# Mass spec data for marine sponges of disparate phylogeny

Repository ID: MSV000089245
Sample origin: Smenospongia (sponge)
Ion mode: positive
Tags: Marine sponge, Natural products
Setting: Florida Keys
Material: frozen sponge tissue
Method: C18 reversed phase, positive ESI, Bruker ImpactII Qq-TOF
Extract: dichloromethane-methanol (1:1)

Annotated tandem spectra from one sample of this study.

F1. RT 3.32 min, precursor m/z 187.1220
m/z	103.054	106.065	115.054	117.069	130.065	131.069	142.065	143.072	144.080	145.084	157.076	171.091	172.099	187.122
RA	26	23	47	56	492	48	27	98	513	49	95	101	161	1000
ann	C8H7+ (loss of C4H8N2)	C7H8N+ (loss of C5H7N)	C9H7+ (loss of C3H8N2)	C9H9+ (loss of C3H6N2)	C9H8N+ (loss of C3H7N)	-	C10H8N+ (loss of C2H7N)	C10H9N+•	C10H10N+ (loss of C2H5N)	-	C10H9N2+ (loss of C2H6)	C11H11N2+ (loss of CH4)	C11H12N2+•	C12H15N2+ (precursor)
Assignment: C12H15N2+; most likely C12H14N2 as [M+H]+. No structure assigned. Confidence 0.95.

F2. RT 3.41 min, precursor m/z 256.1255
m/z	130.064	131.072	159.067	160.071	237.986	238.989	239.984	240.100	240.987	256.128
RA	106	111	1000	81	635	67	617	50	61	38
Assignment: Unassigned.

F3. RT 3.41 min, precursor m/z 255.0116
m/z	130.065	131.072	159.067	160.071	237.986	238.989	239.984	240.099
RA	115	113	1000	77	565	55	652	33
ann	C9H8N+	C9H9N+•	C10H9NO+•	-	C10H9BrNO+ (loss of NH3)	-	-	-
Assignment: C10H12BrN2O+; most likely C10H11BrN2O as [M+H]+. No structure assigned. Likely class: Indoles and derivatives. Confidence 0.99.
Chance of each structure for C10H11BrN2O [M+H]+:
- NCCc1c[nH]c2cc(Br)c(O)cc12 (in silico): 0.14
- 3-(2-aminoethyl)-4-bromo-1H-indol-5-ol, NCCc1c[nH]c2ccc(O)c(Br)c12: 0.12
- 3-(2-aminoethyl)-5-bromo-1H-indol-6-ol, NCCc1c[nH]c2cc(O)c(Br)cc12 (in silico): 0.03
- none of these: 0.71

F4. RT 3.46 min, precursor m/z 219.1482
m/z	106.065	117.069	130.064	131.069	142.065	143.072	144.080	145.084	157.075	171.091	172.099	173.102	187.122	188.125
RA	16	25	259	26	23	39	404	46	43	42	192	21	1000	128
ann	-	-	C9H8N+ (loss of C4H11NO)	-	-	-	C10H10N+ (loss of C3H9NO)	-	C10H9N2+ (loss of C3H10O)	C11H11N2+ (loss of C2H8O)	C11H12N2+•	-	C12H15N2+ (loss of CH4O)	-
Assignment: C13H19N2O+; most likely C13H18N2O as [M+H]+. No structure assigned. Likely class: Indoles and derivatives. Confidence 0.97.
Chance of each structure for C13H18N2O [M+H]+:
- COC(CN(C)C)c1c[nH]c2ccccc12 (in silico): 0.16
- none of these: 0.84

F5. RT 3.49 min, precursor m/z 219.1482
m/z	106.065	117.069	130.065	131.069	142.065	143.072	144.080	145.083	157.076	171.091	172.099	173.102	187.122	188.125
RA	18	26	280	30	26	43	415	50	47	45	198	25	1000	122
ann	-	-	C9H8N+ (loss of C4H11NO)	-	-	-	C10H10N+ (loss of C3H9NO)	-	C10H9N2+ (loss of C3H10O)	C11H11N2+ (loss of C2H8O)	C11H12N2+•	-	C12H15N2+ (loss of CH4O)	-
Assignment: C13H19N2O+; most likely C13H18N2O as [M+H]+. No structure assigned. Likely class: Indoles and derivatives. Confidence 0.97.
Chance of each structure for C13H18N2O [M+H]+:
- COC(CN(C)C)c1c[nH]c2ccccc12 (in silico): 0.16
- none of these: 0.84

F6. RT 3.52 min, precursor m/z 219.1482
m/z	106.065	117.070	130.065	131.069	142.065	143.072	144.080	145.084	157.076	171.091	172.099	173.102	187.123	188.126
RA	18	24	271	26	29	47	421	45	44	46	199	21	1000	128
ann	-	-	C9H8N+ (loss of C4H11NO)	-	-	-	C10H10N+ (loss of C3H9NO)	-	C10H9N2+ (loss of C3H10O)	C11H11N2+ (loss of C2H8O)	C11H12N2+•	-	C12H15N2+ (loss of CH4O)	-
Assignment: C13H19N2O+; most likely C13H18N2O as [M+H]+. No structure assigned. Likely class: Indoles and derivatives. Confidence 0.97.
Chance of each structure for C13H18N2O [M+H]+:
- COC(CN(C)C)c1c[nH]c2ccccc12 (in silico): 0.16
- none of these: 0.84

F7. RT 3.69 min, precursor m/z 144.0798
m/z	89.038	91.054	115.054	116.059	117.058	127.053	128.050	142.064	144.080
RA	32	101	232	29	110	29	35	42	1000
ann	C7H5+ (loss of C3H5N)	C7H7+ (loss of C3H3N)	C9H7+ (loss of CH3N)	-	C8H7N+•	C10H7+ (loss of NH3)	C9H6N+ (loss of CH4)	-	C10H10N+ (precursor)
Assignment: Composition C10H10N+; not identified further. Likely class: Indoles and derivatives. Confidence 1.00.

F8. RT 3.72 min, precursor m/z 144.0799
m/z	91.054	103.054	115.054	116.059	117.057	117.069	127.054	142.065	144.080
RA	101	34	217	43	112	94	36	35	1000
ann	C7H7+ (loss of C3H3N)	C8H7+ (loss of C2H3N)	C9H7+ (loss of CH3N)	-	C8H7N+•	C9H9+ (loss of HCN)	C10H7+ (loss of NH3)	-	C10H10N+ (precursor)
Assignment: Composition C10H10N+; not identified further. Likely class: Indoles and derivatives. Confidence 1.00.
